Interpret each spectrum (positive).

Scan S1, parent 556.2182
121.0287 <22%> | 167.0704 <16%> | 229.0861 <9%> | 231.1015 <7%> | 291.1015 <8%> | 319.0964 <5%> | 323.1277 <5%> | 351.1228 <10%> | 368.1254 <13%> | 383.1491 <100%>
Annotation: Ion C29H34NO10+, likely [M+NH4]+ of C29H30O10; structure open. It comes off at 5.9 min.

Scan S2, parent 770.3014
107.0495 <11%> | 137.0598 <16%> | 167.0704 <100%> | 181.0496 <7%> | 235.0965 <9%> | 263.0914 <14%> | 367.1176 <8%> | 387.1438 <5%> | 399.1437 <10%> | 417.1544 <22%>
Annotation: Assigned ions: 417.1544 C22H25O8+, 167.0704 C9H11O3+, 137.0598 C8H9O2+. Ion C39H48NO15+, likely [M+NH4]+ of C39H44O15; structure open. It comes off at 5.9 min.
Chance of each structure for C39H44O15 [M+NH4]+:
0.20 COc1cc(C(O)C(CO)Oc2c(OC)cc(C3OCC(C(O)c4cc(OC)c(O)c(OC)c4)C3COC(=O)c3ccc(O)cc3)cc2OC)ccc1O
0.80 none of these

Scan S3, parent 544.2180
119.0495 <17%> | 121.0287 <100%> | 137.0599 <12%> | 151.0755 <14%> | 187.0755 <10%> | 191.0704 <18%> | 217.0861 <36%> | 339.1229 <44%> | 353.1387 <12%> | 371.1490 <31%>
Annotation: Assigned ions: 339.1229 C20H19O5+, 217.0861 C13H13O3+, 121.0287 C7H5O2+. Ion formula C28H34NO10+; adduct and structure open. It comes off at 5.9 min.

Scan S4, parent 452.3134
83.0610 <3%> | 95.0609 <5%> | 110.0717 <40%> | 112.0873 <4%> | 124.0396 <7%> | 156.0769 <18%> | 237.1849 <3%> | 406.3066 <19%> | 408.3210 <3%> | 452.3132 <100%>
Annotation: Main product ions: 406.3066 C23H40N3O3+, 156.0769 C6H10N3O2+, 124.0396 C6H6NO2+, 110.0717 C5H8N3+. Ion C24H42N3O5+, likely [M+H]+ of C24H41N3O5; structure open. Likely class: Carboxylic acids and derivatives. It comes off at 5.9 min.
Chance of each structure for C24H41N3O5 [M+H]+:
0.09 O=C(O)CCCCCCCCCCCCCCCCC(=O)NC(Cc1cnc[nH]1)C(=O)O (in silico)
0.05 O=C(CCCCCCCC1OC1CCCCCCCCO)NC(Cc1cnc[nH]1)C(=O)O (in silico)
0.86 none of these

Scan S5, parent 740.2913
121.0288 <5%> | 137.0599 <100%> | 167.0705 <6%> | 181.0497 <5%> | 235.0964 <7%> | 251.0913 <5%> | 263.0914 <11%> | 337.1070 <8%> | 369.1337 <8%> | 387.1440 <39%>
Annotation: Fragment formulas: 387.1440 C21H23O7+, 369.1337 C21H21O6+, 263.0914 C14H15O5+, 137.0599 C8H9O2+. Ion C38H46NO14+, likely [M+NH4]+ of C38H42O14; structure open. It comes off at 5.9 min.

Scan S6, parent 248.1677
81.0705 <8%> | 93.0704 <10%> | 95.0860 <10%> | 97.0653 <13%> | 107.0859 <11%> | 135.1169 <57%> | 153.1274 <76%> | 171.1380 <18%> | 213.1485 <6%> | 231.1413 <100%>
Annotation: Peaks explained: 231.1413 C12H23O2S+, 153.1274 C10H17O+, 135.1169 C10H15+. Ion formula probably C12H26NO2S+. It comes off at 6.0 min.

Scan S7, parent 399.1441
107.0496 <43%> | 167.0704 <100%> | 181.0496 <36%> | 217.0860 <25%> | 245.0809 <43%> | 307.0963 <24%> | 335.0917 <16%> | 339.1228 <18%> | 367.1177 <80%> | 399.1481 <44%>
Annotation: Ion formula C22H23O7+; adduct and structure open. It comes off at 6.0 min.

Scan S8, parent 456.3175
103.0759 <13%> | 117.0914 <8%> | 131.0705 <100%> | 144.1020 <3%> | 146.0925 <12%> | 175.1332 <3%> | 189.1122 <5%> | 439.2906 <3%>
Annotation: Main product ions: 189.1122 C9H17O4+, 131.0705 C6H11O3+, 117.0914 C6H13O2+, 103.0759 C5H11O2+. Ion C21H46NO9+, likely [M+NH4]+ of C21H42O9; structure open. Likely class: Organooxygen compounds. It comes off at 6.1 min.
Chance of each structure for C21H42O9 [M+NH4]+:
0.19 CC(O)COC(C)COC(C)COC(C)COC(C)COC(C)COC(C)C(=O)O (in silico)
0.08 CC(O)COC(C)COC(C)COC(C)COC(C)COC(C)COCCC(=O)O
0.73 none of these

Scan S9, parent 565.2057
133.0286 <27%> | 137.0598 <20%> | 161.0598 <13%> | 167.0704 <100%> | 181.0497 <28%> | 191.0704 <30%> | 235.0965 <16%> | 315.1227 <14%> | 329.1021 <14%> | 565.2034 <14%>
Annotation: Main product ions: 191.0704 C11H11O3+, 167.0704 C9H11O3+. Ion formula C31H33O10+; adduct and structure open. It comes off at 6.1 min.

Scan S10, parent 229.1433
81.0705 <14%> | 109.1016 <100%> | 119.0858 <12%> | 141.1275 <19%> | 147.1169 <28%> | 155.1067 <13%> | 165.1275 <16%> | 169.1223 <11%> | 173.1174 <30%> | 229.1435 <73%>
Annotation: Ion formula C12H21O4+; adduct and structure open. It comes off at 6.1 min.

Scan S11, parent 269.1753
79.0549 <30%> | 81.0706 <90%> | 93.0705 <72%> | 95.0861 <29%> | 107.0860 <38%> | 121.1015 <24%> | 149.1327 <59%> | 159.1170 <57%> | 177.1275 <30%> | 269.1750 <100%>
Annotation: Peaks explained: 149.1327 C11H17+, 93.0705 C7H9+, 81.0706 C6H9+. Ion formula C15H25O4+; adduct and structure open. It comes off at 6.1 min.

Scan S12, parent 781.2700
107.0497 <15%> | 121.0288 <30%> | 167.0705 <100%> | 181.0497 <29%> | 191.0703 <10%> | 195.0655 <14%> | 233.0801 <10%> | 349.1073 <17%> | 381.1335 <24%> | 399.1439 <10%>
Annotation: Ion C40H45O16+, likely [M+H]+ of C40H44O16; structure open. It comes off at 6.1 min.

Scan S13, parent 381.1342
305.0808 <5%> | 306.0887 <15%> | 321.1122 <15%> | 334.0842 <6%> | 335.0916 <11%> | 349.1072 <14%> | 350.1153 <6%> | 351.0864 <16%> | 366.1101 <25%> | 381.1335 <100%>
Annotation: Peaks explained: 351.0864 C20H15O6+, 349.1072 C21H17O5+, 335.0916 C20H15O5+, 321.1122 C20H17O4+. Ion formula C22H21O6+; adduct and structure open. It comes off at 6.2 min.

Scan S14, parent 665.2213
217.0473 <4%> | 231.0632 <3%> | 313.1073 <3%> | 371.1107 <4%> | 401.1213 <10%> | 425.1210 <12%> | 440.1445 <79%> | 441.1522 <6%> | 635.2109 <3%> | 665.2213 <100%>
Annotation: Ion C33H38NaO13+, likely [M+Na]+ of C33H38O13; structure open. It comes off at 6.2 min.
Chance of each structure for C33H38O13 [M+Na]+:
0.23 HDPP-syringaresinol, COc1cc(C(=O)C(CO)Oc2c(OC)cc(C3OCC4C(c5cc(OC)c(O)c(OC)c5)OCC34)cc2OC)cc(OC)c1O (in silico)
0.77 none of these

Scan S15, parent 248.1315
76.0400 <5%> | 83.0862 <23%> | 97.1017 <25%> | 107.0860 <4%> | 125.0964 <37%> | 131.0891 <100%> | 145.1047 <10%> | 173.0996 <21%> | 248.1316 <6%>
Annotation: Fragments: 173.0996 C9H17OS+, 145.1047 C8H17S+, 131.0891 C7H15S+, 125.0964 C8H13O+, 97.1017 C7H13+, 83.0862 C6H11+. Ion formula C11H22NO3S+; adduct and structure open. It comes off at 6.2 min.

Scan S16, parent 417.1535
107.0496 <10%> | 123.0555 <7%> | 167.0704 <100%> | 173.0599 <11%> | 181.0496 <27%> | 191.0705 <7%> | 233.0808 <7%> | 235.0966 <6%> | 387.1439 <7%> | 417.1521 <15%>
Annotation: Fragments: 233.0808 C13H13O4+, 191.0705 C11H11O3+, 181.0496 C9H9O4+, 173.0599 C11H9O2+, 167.0704 C9H11O3+, 107.0496 C7H7O+. Ion formula C22H25O8+; adduct and structure open. It comes off at 6.2 min.
Chance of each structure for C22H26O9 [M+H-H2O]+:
0.23 Ciwujiatone, COc1cc(C(=O)C2COC(c3cc(OC)c(O)c(OC)c3)C2CO)cc(OC)c1O
0.77 none of these

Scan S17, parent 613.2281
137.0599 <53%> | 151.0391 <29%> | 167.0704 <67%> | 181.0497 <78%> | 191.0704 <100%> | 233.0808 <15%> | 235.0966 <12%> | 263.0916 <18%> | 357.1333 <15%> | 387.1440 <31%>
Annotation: Main product ions: 191.0704 C11H11O3+, 181.0497 C9H9O4+, 167.0704 C9H11O3+, 137.0599 C8H9O2+. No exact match. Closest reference: HDPP-syringaresinol, COc1cc(C(=O)C(CO)Oc2c(OC)cc(C3OCC4C(c5cc(OC)c(O)c(OC)c5)OCC34)cc2OC)cc(OC)c1O ([M+H]+ 643.2385), shifted by -30.0106 (-CH2O). (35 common, 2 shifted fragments) Ion C32H37O12+, neutral C32H36O12. Treat the relationship as a lead only. It comes off at 6.2 min.

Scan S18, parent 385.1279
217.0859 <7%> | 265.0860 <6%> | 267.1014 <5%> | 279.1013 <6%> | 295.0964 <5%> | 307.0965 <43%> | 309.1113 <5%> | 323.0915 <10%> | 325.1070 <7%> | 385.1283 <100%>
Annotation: Main product ions: 323.0915 C19H15O5+, 307.0965 C19H15O4+. Ion formula C21H21O7+; adduct and structure open. It comes off at 6.3 min.

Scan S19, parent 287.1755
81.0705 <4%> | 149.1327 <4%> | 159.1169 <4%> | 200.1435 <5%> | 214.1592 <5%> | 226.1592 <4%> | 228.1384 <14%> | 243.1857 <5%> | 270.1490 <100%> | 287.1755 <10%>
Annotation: Fragments: 270.1490 C17H20NO2+, 243.1857 C16H23N2+, 228.1384 C15H18NO+, 214.1592 C15H20N+, 200.1435 C14H18N+, 81.0705 C6H9+. Ion C17H23N2O2+, likely [M+H]+ of C17H22N2O2; structure open. It comes off at 6.3 min.

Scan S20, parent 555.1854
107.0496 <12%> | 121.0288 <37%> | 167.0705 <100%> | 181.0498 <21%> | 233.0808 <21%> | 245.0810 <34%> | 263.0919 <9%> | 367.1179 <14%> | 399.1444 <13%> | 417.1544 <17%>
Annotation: Ion C29H31O11+, likely [M+H]+ of C29H30O11; structure open. It comes off at 6.3 min.

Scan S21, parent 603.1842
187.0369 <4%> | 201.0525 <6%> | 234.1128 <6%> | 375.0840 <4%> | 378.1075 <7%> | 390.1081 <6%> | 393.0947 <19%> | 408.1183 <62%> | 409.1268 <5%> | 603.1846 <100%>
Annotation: Peaks explained: 393.0947 C20H18NaO7+, 201.0525 C10H10NaO3+. Ion C31H32NaO11+, likely [M+Na]+ of C31H32O11; structure open. Likely class: 2-arylbenzofuran flavonoids. It comes off at 6.3 min.
Chance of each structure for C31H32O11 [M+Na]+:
0.16 COc1cc(C(=O)C(CO)Oc2c(OC)cc(C3Oc4c(OC)cc(C=CC=O)cc4C3CO)cc2OC)ccc1O (in silico)
0.84 none of these

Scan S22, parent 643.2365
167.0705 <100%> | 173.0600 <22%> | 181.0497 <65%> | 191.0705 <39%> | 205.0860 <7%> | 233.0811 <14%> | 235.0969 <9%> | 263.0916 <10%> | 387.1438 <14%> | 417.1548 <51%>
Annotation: Fragments: 181.0497 C9H9O4+, 167.0705 C9H11O3+. Ion C33H39O13+, likely [M+H]+ of C33H38O13; structure open. It comes off at 6.3 min.

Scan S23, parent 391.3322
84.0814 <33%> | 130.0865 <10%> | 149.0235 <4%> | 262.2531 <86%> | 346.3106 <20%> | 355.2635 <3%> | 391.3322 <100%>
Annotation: Assigned ions: 346.3106 C23H40NO+, 262.2531 C18H32N+, 130.0865 C6H12NO2+, 84.0814 C5H10N+. C24H43N2O2+ fits the precursor and fragments; [M+H]+ of C24H42N2O2. Structure not assigned. It comes off at 6.4 min.

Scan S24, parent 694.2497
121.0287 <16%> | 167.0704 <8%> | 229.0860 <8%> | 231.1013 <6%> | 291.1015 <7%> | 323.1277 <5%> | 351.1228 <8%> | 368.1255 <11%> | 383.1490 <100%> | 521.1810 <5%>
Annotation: Fragments: 383.1490 C22H23O6+, 351.1228 C21H19O5+, 121.0287 C7H5O2+. Ion C36H40NO13+, likely [M+NH4]+ of C36H36O13; structure open. It comes off at 6.4 min.

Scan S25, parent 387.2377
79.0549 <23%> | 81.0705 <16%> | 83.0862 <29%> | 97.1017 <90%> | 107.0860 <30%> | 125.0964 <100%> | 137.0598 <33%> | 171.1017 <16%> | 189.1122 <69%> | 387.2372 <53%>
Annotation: Main product ions: 125.0964 C8H13O+, 97.1017 C7H13+. Ion formula C20H35O7+; adduct and structure open. It comes off at 6.4 min.

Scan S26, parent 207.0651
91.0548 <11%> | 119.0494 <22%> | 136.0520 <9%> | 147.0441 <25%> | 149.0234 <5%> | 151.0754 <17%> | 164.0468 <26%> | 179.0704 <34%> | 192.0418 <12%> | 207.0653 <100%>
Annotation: Main product ions: 179.0704 C10H11O3+, 147.0441 C9H7O2+. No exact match. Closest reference: 3,4-Dimethoxycinnamic acid, COc1ccc(C=CC(=O)O)cc1OC ([M+H-H2O]+ 191.0703), shifted by +15.9949 (+O). 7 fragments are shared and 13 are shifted. That gives C11H11O4+. The link is tentative. It comes off at 6.5 min.

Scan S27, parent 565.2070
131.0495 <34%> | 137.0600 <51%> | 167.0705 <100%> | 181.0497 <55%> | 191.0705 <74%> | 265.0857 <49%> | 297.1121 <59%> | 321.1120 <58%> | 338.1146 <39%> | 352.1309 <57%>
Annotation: Ion formula probably C31H33O10+. It comes off at 6.5 min.

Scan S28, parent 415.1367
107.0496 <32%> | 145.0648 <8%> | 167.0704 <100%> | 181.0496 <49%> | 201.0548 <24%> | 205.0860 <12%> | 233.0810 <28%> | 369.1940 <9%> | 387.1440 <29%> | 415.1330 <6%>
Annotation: Fragment formulas: 387.1440 C21H23O7+, 233.0810 C13H13O4+, 201.0548 C12H9O3+, 181.0496 C9H9O4+, 167.0704 C9H11O3+, 107.0496 C7H7O+. Ion formula C22H23O8+; adduct and structure open. It comes off at 6.5 min.
Chance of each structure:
0.19 COc1cc(C=C(C=O)C(C=O)=Cc2cc(OC)c(O)c(OC)c2)cc(OC)c1O as [M+H]+
0.07 C=C(C(=O)c1cc(OC)c(O)c(OC)c1)C(CO)C(=O)c1cc(OC)c(O)c(OC)c1 as [M+H-H2O]+
0.04 COc1cc(C2OC(=O)C3C(c4cc(OC)c(O)c(OC)c4)OCC23)cc(OC)c1O as [M+H-H2O]+ (in silico)
0.70 none of these

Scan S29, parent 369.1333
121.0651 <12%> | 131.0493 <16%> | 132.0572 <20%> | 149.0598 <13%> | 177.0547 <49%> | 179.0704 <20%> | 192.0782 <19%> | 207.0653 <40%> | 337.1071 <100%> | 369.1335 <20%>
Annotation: Fragment formulas: 337.1071 C20H17O5+, 177.0547 C10H9O3+. Ion formula C21H21O6+; adduct and structure open. It comes off at 6.5 min.

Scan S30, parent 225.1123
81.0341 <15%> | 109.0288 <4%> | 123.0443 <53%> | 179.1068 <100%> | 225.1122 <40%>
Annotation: Fragments: 179.1068 C11H15O2+, 123.0443 C7H7O2+, 109.0288 C6H5O2+, 81.0341 C5H5O+. Ion C12H17O4+, likely [M+H]+ of C12H16O4; structure open. It comes off at 6.6 min.

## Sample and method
Sample origin: Mus musculus
Instrument: Q Exactive
Preparation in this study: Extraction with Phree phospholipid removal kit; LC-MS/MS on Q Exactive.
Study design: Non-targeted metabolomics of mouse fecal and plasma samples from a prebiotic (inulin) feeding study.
Extract: Phree phospholipid removal kit
Treatment: inulin prebiotic
Dataset: Plasma and Fecal Samples
Accession: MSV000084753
